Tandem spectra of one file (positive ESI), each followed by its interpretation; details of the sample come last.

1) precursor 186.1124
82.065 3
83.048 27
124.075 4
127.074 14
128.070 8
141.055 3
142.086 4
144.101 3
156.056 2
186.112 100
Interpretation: Main product ions: 144.101 C7H14NO2+, 142.086 C7H12NO2+, 128.070 C6H10NO2+, 127.074 C7H11O2+, 124.075 C7H10NO+, 83.048 C5H7O+. Ion C9H16NO3+, likely [M+H]+ of C9H15NO3; structure open. tR 117 s.
Candidates for C9H15NO3 [M+H]+, with the chance of each: 1-(1,4-dioxa-8-azaspiro[4.5]decan-8-yl)ethanone, CC(=O)N1CCC2(CC1)OCCO2, p=0.50 | other, p=0.50

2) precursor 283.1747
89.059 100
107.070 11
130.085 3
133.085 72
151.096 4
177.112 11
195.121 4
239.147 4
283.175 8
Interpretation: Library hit: Hexaethylene glycol; C12H26O7; [M+H]+; OCCOCCOCCOCCOCCOCCO. Compound class: Organic oxygen compounds > Organooxygen compounds. tR 153 s.

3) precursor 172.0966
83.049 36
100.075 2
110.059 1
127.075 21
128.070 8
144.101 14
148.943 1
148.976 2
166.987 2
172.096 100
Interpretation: Ion formula probably C8H14NO3+. tR 42 s.

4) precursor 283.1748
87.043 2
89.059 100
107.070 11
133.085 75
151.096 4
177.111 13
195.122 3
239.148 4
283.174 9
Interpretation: [M+H]+, C12H26O7, O(CCOCCO)CCOCCOCCOCCO, Hexaethylene glycol [level 2]. (Organic oxygen compounds > Organooxygen compounds). tR 165 s.

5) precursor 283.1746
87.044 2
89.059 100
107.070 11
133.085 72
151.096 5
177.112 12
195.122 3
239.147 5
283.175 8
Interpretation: Fragments: 239.147 C10H23O6+, 177.112 C8H17O4+, 89.059 C4H9O2+. C12H26O7, seen as [M+H]+. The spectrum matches Hexaethylene glycol, OCCOCCOCCOCCOCCOCCO (MSI level 2). A positional isomer or stereoisomer could give the same spectrum. Compound class: Organooxygen compounds. tR 155 s.

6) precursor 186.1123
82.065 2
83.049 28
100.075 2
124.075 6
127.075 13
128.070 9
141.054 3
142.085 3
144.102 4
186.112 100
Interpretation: Ion C9H16NO3+, likely [M+H]+ of C9H15NO3; structure open. tR 63 s.
Candidates for C9H15NO3 [M+H]+, with the chance of each: 1-(1,4-dioxa-8-azaspiro[4.5]decan-8-yl)ethanone, CC(=O)N1CCC2(CC1)OCCO2, p=0.50 | other, p=0.50

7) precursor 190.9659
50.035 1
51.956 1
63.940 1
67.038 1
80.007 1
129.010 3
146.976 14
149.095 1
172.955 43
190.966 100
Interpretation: Ion C7H5Cl2O2+, likely [M+H]+ of C7H4Cl2O2; structure open. Likely class: Benzene and substituted derivatives. tR 8 s.
Candidates for C7H4Cl2O2 [M+H]+, with the chance of each: 2,4-Dichlorobenzoic acid, O=C(O)c1ccc(Cl)cc1Cl, p=0.20 | 2,6-dichlorobenzoic acid, O=C(O)c1c(Cl)cccc1Cl, p=0.10 | 2,5-dichlorobenzoic acid, O=C(O)c1cc(Cl)ccc1Cl, p=0.09 | 3,4-dichlorobenzoic acid, O=C(O)c1ccc(Cl)c(Cl)c1, p=0.05 | 2,3-dichlorobenzoic acid, O=C(O)c1cccc(Cl)c1Cl, p=0.05 | other, p=0.51

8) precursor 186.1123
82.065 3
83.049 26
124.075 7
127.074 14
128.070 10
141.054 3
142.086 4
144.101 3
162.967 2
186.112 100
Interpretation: Ion formula C9H16NO3+; adduct and structure open. tR 105 s.

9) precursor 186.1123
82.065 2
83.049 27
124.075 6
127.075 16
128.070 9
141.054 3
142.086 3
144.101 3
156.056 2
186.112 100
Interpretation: Ion formula C9H16NO3+; adduct and structure open. tR 79 s.

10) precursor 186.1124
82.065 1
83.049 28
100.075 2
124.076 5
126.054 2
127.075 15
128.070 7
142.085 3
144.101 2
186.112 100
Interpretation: Ion C9H16NO3+, likely [M+H]+ of C9H15NO3; structure open. tR 76 s.
Candidates for C9H15NO3 [M+H]+, with the chance of each: 1-(1,4-dioxa-8-azaspiro[4.5]decan-8-yl)ethanone, CC(=O)N1CCC2(CC1)OCCO2, p=0.50 | other, p=0.50

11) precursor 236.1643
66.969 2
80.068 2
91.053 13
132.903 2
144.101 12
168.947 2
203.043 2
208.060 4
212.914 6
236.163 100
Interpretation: Ion formula C14H22NO2+; adduct and structure open. tR 166 s.
Candidates for C14H21NO2 [M+H]+, with the chance of each: [1-(2-phenylmethoxyethyl)pyrrolidin-3-yl]methanol, OCC1CCN(CCOCc2ccccc2)C1, p=0.20 | other, p=0.80

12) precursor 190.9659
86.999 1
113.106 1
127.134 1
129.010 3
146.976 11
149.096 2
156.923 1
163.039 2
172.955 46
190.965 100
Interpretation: Ion C7H5Cl2O2+, likely [M+H]+ of C7H4Cl2O2; structure open. Likely class: Benzene and substituted derivatives. tR 25 s.
Candidates for C7H4Cl2O2 [M+H]+, with the chance of each: 2,4-Dichlorobenzoic acid, O=C(O)c1ccc(Cl)cc1Cl, p=0.20 | 2,6-dichlorobenzoic acid, O=C(O)c1c(Cl)cccc1Cl, p=0.10 | 2,5-dichlorobenzoic acid, O=C(O)c1cc(Cl)ccc1Cl, p=0.09 | 3,4-dichlorobenzoic acid, O=C(O)c1ccc(Cl)c(Cl)c1, p=0.05 | 2,3-dichlorobenzoic acid, O=C(O)c1cccc(Cl)c1Cl, p=0.05 | other, p=0.51

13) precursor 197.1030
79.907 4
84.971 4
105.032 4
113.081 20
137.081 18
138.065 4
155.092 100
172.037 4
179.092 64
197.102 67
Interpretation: Ion C8H13N4O2+, likely [M+H]+ of C8H12N4O2; structure open. tR 9 s.

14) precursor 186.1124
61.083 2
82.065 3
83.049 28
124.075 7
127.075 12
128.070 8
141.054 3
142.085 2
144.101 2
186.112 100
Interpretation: Fragments: 128.070 C6H10NO2+, 127.075 C7H11O2+, 83.049 C5H7O+. Ion formula C9H16NO3+; adduct and structure open. tR 93 s.

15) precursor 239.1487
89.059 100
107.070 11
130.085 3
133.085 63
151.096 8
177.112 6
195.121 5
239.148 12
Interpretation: Ion formula C10H23O6+; adduct and structure open. Likely class: Organooxygen compounds. Possibly formed in the source. tR 139 s.

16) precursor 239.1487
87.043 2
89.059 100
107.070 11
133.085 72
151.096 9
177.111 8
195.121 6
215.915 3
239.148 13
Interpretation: Fragment formulas: 107.070 C4H11O3+, 89.059 C4H9O2+. Ion formula C10H23O6+; adduct and structure open. Likely class: Organooxygen compounds. Possibly formed in the source. tR 128 s.

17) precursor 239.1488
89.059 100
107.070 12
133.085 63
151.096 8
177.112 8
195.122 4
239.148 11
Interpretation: Ion formula C10H23O6+; adduct and structure open. Likely class: Organooxygen compounds. Possibly formed in the source. tR 141 s.

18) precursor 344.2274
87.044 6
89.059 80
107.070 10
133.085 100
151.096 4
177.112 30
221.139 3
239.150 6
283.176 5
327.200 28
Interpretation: [M+NH4]+ of C14H30O8: heptaethylene glycol, OCCOCCOCCOCCOCCOCCOCCO. Likely class: Organooxygen compounds. tR 176 s.
Candidates for C14H30O8 [M+NH4]+, with the chance of each: heptaethylene glycol, OCCOCCOCCOCCOCCOCCOCCO, p=0.95 | other, p=0.05

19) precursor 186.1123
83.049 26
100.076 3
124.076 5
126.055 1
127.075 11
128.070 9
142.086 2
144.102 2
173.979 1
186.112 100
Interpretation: Ion C9H16NO3+, likely [M+H]+ of C9H15NO3; structure open. tR 65 s.
Candidates for C9H15NO3 [M+H]+, with the chance of each: 1-(1,4-dioxa-8-azaspiro[4.5]decan-8-yl)ethanone, CC(=O)N1CCC2(CC1)OCCO2, p=0.50 | other, p=0.50

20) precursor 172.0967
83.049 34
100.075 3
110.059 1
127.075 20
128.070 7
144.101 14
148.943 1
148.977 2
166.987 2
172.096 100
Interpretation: Fragment formulas: 144.101 C7H14NO2+, 127.075 C7H11O2+, 83.049 C5H7O+. Ion formula probably C8H14NO3+. tR 44 s.

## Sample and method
Mass spectrometer: LTQ Orbitrap Elite
Sample metadata: run type: blank; method: positive mode DDA LC-MS/MS, LTQ Orbitrap Elite
Dataset: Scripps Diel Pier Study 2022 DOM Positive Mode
